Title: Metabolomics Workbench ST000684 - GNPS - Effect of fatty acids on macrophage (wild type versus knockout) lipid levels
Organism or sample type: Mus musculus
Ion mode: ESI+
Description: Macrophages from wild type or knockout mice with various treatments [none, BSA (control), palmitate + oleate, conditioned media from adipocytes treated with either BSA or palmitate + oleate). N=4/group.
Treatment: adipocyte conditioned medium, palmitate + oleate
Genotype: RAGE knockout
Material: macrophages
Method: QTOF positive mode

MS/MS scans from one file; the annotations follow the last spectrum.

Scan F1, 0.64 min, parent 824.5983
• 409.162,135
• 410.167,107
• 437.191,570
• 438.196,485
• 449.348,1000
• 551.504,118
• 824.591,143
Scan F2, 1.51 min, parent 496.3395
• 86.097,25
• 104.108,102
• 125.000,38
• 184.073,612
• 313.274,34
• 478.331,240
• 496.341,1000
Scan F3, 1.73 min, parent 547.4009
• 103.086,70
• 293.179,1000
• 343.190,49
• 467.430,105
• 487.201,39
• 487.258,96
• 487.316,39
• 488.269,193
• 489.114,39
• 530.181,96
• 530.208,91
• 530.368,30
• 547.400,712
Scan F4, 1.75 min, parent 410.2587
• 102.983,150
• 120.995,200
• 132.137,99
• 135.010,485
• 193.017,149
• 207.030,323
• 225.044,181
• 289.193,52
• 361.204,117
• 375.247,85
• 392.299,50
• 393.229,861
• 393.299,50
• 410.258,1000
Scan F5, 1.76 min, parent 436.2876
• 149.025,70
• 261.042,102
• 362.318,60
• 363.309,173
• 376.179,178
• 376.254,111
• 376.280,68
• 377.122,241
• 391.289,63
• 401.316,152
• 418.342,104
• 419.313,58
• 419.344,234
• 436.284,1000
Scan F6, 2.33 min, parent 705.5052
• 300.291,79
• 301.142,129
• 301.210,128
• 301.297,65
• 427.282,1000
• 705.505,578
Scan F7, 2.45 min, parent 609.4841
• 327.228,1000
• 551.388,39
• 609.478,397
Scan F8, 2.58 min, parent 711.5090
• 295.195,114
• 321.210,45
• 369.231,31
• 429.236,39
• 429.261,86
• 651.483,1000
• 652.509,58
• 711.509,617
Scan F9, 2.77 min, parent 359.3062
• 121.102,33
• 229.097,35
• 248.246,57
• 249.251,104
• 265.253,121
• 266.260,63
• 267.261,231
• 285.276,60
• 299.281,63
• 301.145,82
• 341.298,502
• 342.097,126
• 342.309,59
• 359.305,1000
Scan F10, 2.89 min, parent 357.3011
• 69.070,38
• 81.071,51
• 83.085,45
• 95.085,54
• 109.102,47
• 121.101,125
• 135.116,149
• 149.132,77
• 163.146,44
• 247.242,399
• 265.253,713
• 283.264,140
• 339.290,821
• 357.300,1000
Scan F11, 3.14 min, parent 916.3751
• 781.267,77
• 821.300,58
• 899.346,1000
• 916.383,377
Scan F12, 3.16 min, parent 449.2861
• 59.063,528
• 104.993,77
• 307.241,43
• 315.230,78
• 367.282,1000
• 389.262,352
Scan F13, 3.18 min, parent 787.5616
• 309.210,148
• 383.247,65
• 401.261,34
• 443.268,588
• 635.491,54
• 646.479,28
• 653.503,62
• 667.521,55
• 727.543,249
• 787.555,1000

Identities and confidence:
F1 (824.5983): Unassigned.
F2 (496.3395): Level 3: LPC 16:0 | C24H50NO7P | [M+H]+.
Peaks: 496.341 precursor | 478.331 C24H49NO6P+ | 313.274 C19H37O3+ | 184.073 C5H15NO4P+ | 125.000 C2H6O4P+ | 104.108 C5H14NO+ | 86.097 C5H12N+
F3 (547.4009): Not annotated.
F4 (410.2587): Unknown.
F5 (436.2876): Unassigned.
F6 (705.5052): Unknown.
F7 (609.4841): Unknown.
F8 (711.5090): Unassigned.
F9 (359.3062): Unassigned.
F10 (357.3011): C21H40O4, seen as [M+H]+: MG 18:1.
Peaks: 357.300 precursor | 339.290 C21H39O3+ | 283.264 C18H35O2+ | 265.253 C18H33O+ | 247.242 C18H31+ | 149.132 C11H17+ | 135.116 C10H15+ | 121.101 C9H13+ | 109.102 C8H13+ | 95.085 C7H11+ | 83.085 C6H11+ | 81.071 C6H9+
F11 (916.3751): No annotation.
F12 (449.2861): No annotation.
F13 (787.5616): No annotation.
